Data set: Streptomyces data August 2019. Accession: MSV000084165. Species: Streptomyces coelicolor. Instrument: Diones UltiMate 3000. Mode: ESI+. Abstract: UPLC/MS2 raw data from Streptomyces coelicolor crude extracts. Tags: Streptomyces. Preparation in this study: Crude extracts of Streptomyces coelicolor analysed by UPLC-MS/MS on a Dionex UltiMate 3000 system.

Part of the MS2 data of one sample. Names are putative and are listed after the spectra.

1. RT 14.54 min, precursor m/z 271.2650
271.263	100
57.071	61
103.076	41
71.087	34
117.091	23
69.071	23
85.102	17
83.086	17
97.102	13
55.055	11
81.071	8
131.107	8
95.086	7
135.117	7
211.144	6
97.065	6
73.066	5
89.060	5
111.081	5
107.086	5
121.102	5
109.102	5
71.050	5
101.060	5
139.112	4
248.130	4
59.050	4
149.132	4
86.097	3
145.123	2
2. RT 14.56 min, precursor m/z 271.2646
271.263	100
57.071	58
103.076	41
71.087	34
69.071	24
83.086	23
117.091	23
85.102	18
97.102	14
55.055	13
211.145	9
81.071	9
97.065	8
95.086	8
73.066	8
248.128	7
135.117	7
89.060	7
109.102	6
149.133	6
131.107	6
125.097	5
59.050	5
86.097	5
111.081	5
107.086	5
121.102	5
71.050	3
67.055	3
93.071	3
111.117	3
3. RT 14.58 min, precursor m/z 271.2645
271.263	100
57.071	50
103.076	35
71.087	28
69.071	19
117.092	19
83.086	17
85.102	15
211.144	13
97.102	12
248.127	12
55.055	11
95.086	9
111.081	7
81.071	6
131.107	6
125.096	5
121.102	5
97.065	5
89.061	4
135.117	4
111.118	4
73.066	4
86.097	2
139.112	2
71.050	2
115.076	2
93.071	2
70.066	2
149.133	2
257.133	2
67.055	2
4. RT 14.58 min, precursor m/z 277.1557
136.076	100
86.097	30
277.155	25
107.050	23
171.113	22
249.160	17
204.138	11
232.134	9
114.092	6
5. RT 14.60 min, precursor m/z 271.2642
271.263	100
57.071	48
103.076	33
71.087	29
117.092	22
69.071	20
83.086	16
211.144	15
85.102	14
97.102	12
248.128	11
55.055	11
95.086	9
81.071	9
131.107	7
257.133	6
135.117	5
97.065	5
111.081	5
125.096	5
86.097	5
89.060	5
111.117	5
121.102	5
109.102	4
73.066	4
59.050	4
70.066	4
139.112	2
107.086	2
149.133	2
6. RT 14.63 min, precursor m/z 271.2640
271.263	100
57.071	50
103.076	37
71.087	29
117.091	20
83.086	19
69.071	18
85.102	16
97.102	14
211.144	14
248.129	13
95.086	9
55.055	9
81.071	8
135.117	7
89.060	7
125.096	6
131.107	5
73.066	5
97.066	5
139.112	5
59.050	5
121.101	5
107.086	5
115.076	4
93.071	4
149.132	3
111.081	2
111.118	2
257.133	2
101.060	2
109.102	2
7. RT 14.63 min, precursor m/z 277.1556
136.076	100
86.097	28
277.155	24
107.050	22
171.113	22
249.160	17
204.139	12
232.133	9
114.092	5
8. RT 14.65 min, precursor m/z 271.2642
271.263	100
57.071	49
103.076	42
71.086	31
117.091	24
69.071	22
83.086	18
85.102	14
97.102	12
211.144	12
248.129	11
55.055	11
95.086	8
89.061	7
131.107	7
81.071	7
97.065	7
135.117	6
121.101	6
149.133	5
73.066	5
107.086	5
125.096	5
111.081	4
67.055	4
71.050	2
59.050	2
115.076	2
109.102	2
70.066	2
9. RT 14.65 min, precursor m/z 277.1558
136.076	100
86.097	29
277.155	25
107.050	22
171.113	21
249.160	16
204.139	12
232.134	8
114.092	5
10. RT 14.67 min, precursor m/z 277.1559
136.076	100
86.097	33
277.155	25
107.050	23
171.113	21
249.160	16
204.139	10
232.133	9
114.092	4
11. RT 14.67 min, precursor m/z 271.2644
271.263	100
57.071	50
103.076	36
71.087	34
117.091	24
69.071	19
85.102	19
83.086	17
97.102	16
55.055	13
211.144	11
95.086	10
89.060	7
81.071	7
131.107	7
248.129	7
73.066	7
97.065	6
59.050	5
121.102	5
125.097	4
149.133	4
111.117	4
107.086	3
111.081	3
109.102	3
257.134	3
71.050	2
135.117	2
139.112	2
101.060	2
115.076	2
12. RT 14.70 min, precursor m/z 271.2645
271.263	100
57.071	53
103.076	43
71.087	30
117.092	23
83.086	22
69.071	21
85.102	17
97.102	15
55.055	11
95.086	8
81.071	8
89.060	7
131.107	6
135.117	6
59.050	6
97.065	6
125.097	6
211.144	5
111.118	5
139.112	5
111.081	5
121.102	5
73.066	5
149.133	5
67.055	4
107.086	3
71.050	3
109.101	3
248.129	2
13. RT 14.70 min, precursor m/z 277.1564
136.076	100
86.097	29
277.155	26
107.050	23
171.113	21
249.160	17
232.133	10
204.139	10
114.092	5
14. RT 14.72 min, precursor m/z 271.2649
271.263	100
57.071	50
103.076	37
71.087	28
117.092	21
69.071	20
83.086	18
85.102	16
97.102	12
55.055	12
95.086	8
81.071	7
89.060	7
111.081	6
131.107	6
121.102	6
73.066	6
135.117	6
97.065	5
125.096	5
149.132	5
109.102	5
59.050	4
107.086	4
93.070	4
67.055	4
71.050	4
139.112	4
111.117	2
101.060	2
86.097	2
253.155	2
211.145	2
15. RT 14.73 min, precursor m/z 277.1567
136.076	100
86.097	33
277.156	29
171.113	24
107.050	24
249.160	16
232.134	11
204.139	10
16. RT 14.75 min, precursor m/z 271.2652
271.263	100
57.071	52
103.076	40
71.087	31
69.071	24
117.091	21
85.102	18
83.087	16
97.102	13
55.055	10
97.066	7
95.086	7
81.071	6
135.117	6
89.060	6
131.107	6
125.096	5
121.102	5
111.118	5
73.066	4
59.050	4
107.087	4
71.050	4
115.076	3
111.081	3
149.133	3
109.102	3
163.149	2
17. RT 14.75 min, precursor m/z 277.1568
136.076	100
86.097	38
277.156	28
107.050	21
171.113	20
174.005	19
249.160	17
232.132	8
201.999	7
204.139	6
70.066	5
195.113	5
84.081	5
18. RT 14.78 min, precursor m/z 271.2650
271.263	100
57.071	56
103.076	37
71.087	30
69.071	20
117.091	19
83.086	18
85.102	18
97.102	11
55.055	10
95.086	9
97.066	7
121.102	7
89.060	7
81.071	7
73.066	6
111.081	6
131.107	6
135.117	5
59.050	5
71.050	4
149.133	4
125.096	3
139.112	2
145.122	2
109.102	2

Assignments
1 (271.2650): Best formula C17H34O2 as [M+H]+; not identified further.
2 (271.2646): Assigned ions: 117.091 C6H13O2+, 103.076 C5H11O2+, 83.086 C6H11+, 71.087 C5H11+, 69.071 C5H9+, 57.071 C4H9+. Ion C17H35O2+; neutral C17H34O2, RDBE 1; structure open.
3 (271.2645): Main product ions: 103.076 C5H11O2+, 71.087 C5H11+, 69.071 C5H9+, 57.071 C4H9+. Formula C17H34O2 ([M+H]+), rings plus double bonds: 1. No structure assigned.
4 (277.1557): Putatively Cyclo(Tyr-Leu) (C15H20N2O3, [M+H]+): CC(C)CC1NC(=O)C(Cc2ccc(O)cc2)NC1=O Isomers are not excluded.
5 (271.2642): Main product ions: 103.076 C5H11O2+, 57.071 C4H9+. Level 4: C17H34O2 | [M+H]+.
6 (271.2640): Level 4: C17H34O2 | [M+H]+.
7 (277.1556): Losses: CO (carbon monoxide) to 249.160, CH3NO (formamide (or NH3 + CO)) to 232.133. Characteristic ions: 136.076 tyrosine immonium, 107.050 hydroxybenzyl, 86.097 leucine/isoleucine immonium. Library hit: Cyclo(Tyr-Leu); C15H20N2O3; [M+H]+; c1cc(CC2NC(=O)C(CC(C)C)NC2=O)ccc1O. Isomers are not excluded.
8 (271.2642): C17H35O2+ fits the precursor and fragments; [M+H]+ of C17H34O2. Structure not assigned.
9 (277.1558): Characteristic ions: 136.076 tyrosine immonium, 107.050 hydroxybenzyl, 86.097 leucine/isoleucine immonium. Neutral formula C15H20N2O3 ([M+H]+); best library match Cyclo(Tyr-Leu), SMILES CC(C)CC1NC(=O)C(Cc2ccc(O)cc2)NC1=O. Isomers are not excluded.
10 (277.1559): Main product ions: 249.160 C14H21N2O2+, 232.133 C14H18NO2+, 171.113 C8H15N2O2+, 136.076 C8H10NO+, 107.050 C7H7O+, 86.097 C5H12N+. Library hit: Cyclo(Tyr-Leu); C15H20N2O3; [M+H]+; CC(C)CC1NC(=O)C(Cc2ccc(O)cc2)NC1=O. A positional isomer or stereoisomer could give the same spectrum. Belongs to Organic acids and derivatives > Carboxylic acids and derivatives.
11 (271.2644): Formula only (level 4): C17H34O2, [M+H]+.
12 (271.2645): Level 4: C17H34O2 | [M+H]+.
13 (277.1564): Peaks explained: 249.160 C14H21N2O2+, 232.133 C14H18NO2+, 171.113 C8H15N2O2+, 136.076 C8H10NO+, 107.050 C7H7O+, 86.097 C5H12N+. [M+H]+ of Cyclo(Tyr-Leu) (C15H20N2O3); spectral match. C(C(C)C)C1NC(=O)C(Cc2ccc(O)cc2)NC1=O Stereochemistry is not determined.
14 (271.2649): Formula only (level 4): C17H34O2, [M+H]+.
15 (277.1567): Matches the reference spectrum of Cyclo(Tyr-Leu). Formula C15H20N2O3, ion [M+H]+, structure CC(C)CC1NC(=O)C(Cc2ccc(O)cc2)NC1=O. Regioisomers cannot be ruled out by MS2. Class: Organic acids and derivatives > Carboxylic acids and derivatives.
16 (271.2652): C17H35O2+ fits the precursor and fragments; [M+H]+ of C17H34O2. Structure not assigned.
17 (277.1568): Losses: CO (carbon monoxide) to 249.160, CH3NO (formamide (or NH3 + CO)) to 232.132. Characteristic ions: 136.076 tyrosine immonium, 107.050 hydroxybenzyl, 86.097 leucine/isoleucine immonium. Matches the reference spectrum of Cyclo(Tyr-Leu). Formula C15H20N2O3, ion [M+H]+, structure C1(CC(C)C)NC(=O)C(Cc2ccc(O)cc2)NC1=O. Regioisomers cannot be ruled out by MS2.
18 (271.2650): Fragments: 103.076 C5H11O2+, 71.087 C5H11+, 69.071 C5H9+, 57.071 C4H9+. Formula C17H34O2 ([M+H]+), rings plus double bonds: 1. No structure assigned.
